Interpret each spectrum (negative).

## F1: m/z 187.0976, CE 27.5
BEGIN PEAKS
57.0346 = 4% = C3H5O- loss of C6H10O3
71.0140 = 4%
96.9932 = 3%
97.0659 = 12% = C6H9O- loss of C3H6O3
123.0818 = 8% = C8H11O- loss of CH2O2 + H2O
125.0972 = 100% = C8H13O- loss of CH2O3
169.0866 = 2% = C9H13O3- loss of H2O
187.0977 = 44% = C9H15O4- (precursor)
END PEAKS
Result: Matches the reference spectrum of Azelaic acid. Formula C9H16O4, ion [M-H]-, structure O=C(O)CCCCCCCC(=O)O.

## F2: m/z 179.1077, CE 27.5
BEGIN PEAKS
59.0138 = 100% = C2H3O2- loss of C9H12
71.0138 = 34% = C3H3O2- loss of C8H12
85.0300 = 3%
89.0244 = 17%
101.0241 = 3%
135.0458 = 10% = C8H7O2- loss of C3H8
135.1180 = 5% = C10H15- loss of CO2
161.0979 = 2%
179.1076 = 12% = C11H15O2- (precursor)
END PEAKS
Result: C11H15O2-; most likely C11H16O2 as [M-H]-. No structure assigned. Estimated probability 0.95.

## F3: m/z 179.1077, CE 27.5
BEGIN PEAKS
59.0138 = 100% = C2H3O2- loss of C9H12
71.0138 = 30% = C3H3O2- loss of C8H12
89.0245 = 13%
107.0864 = 6% = C8H11- loss of C3H4O2
135.0457 = 4%
135.1182 = 7% = C10H15- loss of CO2
179.1080 = 17% = C11H15O2- (precursor)
END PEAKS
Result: C11H15O2-; most likely C11H16O2 as [M-H]-. No structure assigned. Estimated probability 0.97.

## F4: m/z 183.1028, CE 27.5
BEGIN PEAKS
55.0189 = 11% = C3H3O- loss of C7H12O2
57.0346 = 14% = C3H5O- loss of C7H10O2
60.9386 = 5%
67.0193 = 6% = C4H3O- loss of C6H12O2
71.0141 = 8% = C3H3O2- loss of C7H12O
78.9258 = 6%
83.0139 = 5% = C4H3O2- loss of C6H12O
84.0216 = 43%
85.0296 = 100% = C4H5O2- loss of C6H10O
111.0092 = 9% = C5H3O3- loss of C5H12
115.0766 = 53% = C6H11O2- loss of C4H4O
137.0244 = 7%
137.0972 = 37% = C9H13O- loss of CH2O2
139.1128 = 12% = C9H15O- loss of CO2
155.1080 = 71% = C9H15O2- loss of CO
165.0195 = 10%
183.1025 = 31% = C10H15O3- (precursor)
END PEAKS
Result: Ion formula C10H15O3-; adduct and structure open. Estimated probability 0.99.

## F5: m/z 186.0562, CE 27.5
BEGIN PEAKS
116.0506 = 2%
142.0663 = 100% = C10H8N- loss of CO2
143.0697 = 2%
186.0558 = 2% = C11H8NO2- (precursor)
END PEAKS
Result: C11H8NO2-; most likely C11H9NO2 as [M-H]-. No structure assigned. Estimated probability 0.98.
Chance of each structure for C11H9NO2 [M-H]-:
  Indoleacrylic acid, O=C(O)C=Cc1c[nH]c2ccccc12: 41%
  1-methyl-1,4-dihydrofuro[3,4-b]indol-3-one, CC1OC(=O)c2[nH]c3ccccc3c21: 4%
  not listed: 55%

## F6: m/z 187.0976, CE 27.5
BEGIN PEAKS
57.0345 = 4% = C3H5O- loss of C6H10O3
71.0138 = 4%
97.0658 = 14% = C6H9O- loss of C3H6O3
123.0814 = 9% = C8H11O- loss of CH2O2 + H2O
125.0972 = 100% = C8H13O- loss of CH2O3
141.8683 = 5%
187.0978 = 42% = C9H15O4- (precursor)
END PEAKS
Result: C9H15O4-; most likely C9H16O4 as [M-H]-. No structure assigned. Estimated probability 0.89.
Chance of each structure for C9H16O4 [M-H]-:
  Azelaic acid, O=C(O)CCCCCCCC(=O)O: 29%
  not listed: 71%

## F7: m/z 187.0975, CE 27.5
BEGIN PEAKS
57.0345 = 4% = C3H5O- loss of C6H10O3
97.0658 = 13% = C6H9O- loss of C3H6O3
123.0817 = 8% = C8H11O- loss of CH2O2 + H2O
125.0972 = 100% = C8H13O- loss of CH2O3
143.1078 = 2% = C8H15O2- loss of CO2
169.0872 = 3% = C9H13O3- loss of H2O
187.0977 = 46% = C9H15O4- (precursor)
END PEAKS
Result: Level 2: Azelaic acid | C9H16O4 | [M-H]- | O=C(O)CCCCCCCC(=O)O.

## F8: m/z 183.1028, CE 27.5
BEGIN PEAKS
59.0139 = 14% = C2H3O2- loss of C8H12O
63.0241 = 7% = C5H3- loss of C5H12O3
68.9956 = 2%
71.0502 = 3%
107.0143 = 4%
109.0659 = 22% = C7H9O- loss of C3H6O2
111.0089 = 2%
111.0817 = 8% = C7H11O- loss of C3H4O2
127.0765 = 100% = C7H11O2- loss of C3H4O
137.0971 = 2%
139.1130 = 4%
151.0040 = 3%
165.0926 = 4%
169.0143 = 2%
183.1028 = 69% = C10H15O3- (precursor)
END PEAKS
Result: Ion formula C10H15O3-; adduct and structure open. Estimated probability 1.00.

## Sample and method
Source given for the study: Alsophila spinulosa
MS platform: Q Exactive
Data set: Reference metabolome of Alsophila spinulosa, several tissues, redundant spectra removed
